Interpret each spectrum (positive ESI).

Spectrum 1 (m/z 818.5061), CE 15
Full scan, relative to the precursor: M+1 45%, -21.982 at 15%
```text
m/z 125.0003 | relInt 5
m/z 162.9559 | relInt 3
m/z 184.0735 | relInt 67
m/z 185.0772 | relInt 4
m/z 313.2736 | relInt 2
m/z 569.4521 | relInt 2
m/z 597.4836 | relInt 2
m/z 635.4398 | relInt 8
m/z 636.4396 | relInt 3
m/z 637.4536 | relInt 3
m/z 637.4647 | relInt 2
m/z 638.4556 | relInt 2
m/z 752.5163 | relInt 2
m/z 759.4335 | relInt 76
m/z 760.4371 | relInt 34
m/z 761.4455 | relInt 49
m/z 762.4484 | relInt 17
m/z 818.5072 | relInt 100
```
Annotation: Lipid PC 36:5 (C44H78NO8P, [M+K]+); chains and positions are not fixed. Another ion of the same compound would help confirm this. (p = 0.93). Observed at 15.4 min.
Peaks: 759.4335 = C41H69KO8P+ (loss of C3H9N); 818.5072 = C44H78KNO8P+ (precursor)

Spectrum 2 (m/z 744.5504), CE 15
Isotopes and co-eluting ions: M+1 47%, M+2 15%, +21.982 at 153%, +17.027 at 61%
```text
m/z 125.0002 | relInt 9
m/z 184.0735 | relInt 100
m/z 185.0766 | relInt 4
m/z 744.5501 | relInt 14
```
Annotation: Composition C41H79NO8P+; not identified further. Class: Glycerophospholipids. (p = 1.00). Observed at 14.4 min.
Peaks: 125.0002 = C2H6O4P+; 184.0735 = C5H15NO4P+; 744.5501 = C41H79NO8P+ (precursor)

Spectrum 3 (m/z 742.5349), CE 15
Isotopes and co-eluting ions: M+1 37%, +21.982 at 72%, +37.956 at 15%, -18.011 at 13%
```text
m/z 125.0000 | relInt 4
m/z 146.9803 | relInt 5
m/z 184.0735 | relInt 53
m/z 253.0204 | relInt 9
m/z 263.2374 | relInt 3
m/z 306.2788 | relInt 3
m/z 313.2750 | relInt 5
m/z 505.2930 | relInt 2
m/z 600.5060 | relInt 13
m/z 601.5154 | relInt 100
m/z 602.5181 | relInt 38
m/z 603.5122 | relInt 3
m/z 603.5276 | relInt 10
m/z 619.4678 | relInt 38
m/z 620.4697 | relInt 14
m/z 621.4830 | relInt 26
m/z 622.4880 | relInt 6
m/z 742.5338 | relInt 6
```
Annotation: Composition C41H77NO8P+; not identified further. Class: Glycerophospholipids. (p = 0.99). Observed at 15.4 min.
Peaks: 184.0735 = C5H15NO4P+; 313.2750 = C19H37O3+; 601.5154 = C39H69O4+ (loss of C2H8NO4P); 619.4678 = C34H68O7P+ (loss of C7H9NO); 621.4830 = C34H70O7P+ (loss of C7H7NO); 742.5338 = C41H77NO8P+ (precursor)

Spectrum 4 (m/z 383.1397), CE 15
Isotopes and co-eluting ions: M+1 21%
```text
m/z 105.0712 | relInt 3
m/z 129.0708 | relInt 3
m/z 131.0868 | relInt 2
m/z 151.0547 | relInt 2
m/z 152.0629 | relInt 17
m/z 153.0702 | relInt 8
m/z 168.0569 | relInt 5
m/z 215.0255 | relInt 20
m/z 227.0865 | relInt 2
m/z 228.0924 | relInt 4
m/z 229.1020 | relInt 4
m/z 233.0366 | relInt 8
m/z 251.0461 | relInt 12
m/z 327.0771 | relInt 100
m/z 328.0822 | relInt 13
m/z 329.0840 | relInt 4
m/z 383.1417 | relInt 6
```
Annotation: C22H24O4P+; most likely C22H23O4P as [M+H]+. No structure assigned. Class: Organic phosphoric acids and derivatives. (p = 0.97). Observed at 15.0 min.
Peaks: 152.0629 = C12H8+•; 153.0702 = C12H9+; 233.0366 = C12H10O3P+ (loss of C10H14O); 251.0461 = C12H12O4P+ (loss of C10H12); 327.0771 = C18H16O4P+ (loss of C4H8); 383.1417 = C22H24O4P+ (precursor)
Possible structures for C22H23O4P [M+H]+ (probability): (2-tert-butylphenyl) diphenyl phosphate, CC(C)(C)c1ccccc1OP(=O)(Oc1ccccc1)Oc1ccccc1 0.33; (4-tert-butylphenyl) diphenyl phosphate, CC(C)(C)c1ccc(OP(=O)(Oc2ccccc2)Oc2ccccc2)cc1 0.14; (4-butan-2-ylphenyl) diphenyl phosphate, CCC(C)c1ccc(OP(=O)(Oc2ccccc2)Oc2ccccc2)cc1 0.06; bis(2-ethylphenyl) phenyl phosphate, CCc1ccccc1OP(=O)(Oc1ccccc1)Oc1ccccc1CC 0.03; something else 0.44

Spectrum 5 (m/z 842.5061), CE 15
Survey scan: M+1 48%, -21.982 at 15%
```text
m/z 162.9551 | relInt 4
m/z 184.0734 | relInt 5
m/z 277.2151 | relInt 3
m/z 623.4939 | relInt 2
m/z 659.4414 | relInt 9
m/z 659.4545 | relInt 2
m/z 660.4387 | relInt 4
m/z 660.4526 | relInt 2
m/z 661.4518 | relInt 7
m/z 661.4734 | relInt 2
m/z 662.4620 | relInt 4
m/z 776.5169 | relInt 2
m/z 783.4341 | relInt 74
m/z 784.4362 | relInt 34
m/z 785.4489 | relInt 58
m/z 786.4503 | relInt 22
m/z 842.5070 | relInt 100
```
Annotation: Lipid PC 38:7 (C46H78NO8P, [M+K]+); chains and positions are not fixed. Another ion of the same compound would help confirm this. (p = 0.93). Observed at 14.5 min.
Peaks: 162.9551 = C2H5KO4P+; 783.4341 = C43H69KO8P+ (loss of C3H9N); 785.4489 = C43H71KO8P+ (loss of C3H7N); 842.5070 = C46H78KNO8P+ (precursor)

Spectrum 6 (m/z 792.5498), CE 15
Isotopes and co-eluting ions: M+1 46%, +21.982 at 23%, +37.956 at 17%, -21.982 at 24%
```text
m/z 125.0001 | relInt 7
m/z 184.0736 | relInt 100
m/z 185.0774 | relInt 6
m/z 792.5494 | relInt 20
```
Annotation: Composition C45H79NO8P+; not identified further. Class: Glycerophospholipids. (p = 0.96). Observed at 15.2 min.
Peaks: 125.0001 = C2H6O4P+; 184.0736 = C5H15NO4P+; 792.5494 = C45H79NO8P+ (precursor)

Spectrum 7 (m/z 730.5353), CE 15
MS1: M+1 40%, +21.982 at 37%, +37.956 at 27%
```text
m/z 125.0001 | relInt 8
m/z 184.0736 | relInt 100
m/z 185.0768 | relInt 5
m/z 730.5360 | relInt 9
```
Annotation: Composition C40H77NO8P+; not identified further. Class: Glycerophospholipids. (p = 1.00). Observed at 15.7 min.
Peaks: 125.0001 = C2H6O4P+; 184.0736 = C5H15NO4P+; 730.5360 = C40H77NO8P+ (precursor)

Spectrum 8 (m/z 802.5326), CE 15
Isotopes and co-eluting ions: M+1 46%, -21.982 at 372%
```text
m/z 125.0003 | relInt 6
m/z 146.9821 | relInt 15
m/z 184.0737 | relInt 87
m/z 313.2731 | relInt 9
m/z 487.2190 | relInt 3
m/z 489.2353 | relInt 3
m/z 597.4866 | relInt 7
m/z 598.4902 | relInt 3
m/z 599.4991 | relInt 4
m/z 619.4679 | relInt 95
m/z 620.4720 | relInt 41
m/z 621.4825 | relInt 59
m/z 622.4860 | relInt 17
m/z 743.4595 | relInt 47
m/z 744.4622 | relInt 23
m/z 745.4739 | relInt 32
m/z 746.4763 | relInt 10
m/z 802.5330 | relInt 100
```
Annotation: Composition C44H78NNaO8P+; not identified further. Class: Glycerophospholipids. (p = 0.94). Observed at 15.4 min.
Peaks: 146.9821 = C2H5NaO4P+; 313.2731 = C19H37O3+; 743.4595 = C41H69NaO8P+ (loss of C3H9N); 745.4739 = C41H71NaO8P+ (loss of C3H7N); 802.5330 = C44H78NNaO8P+ (precursor)

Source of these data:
MS platform: Waters SYNAPT G2-S
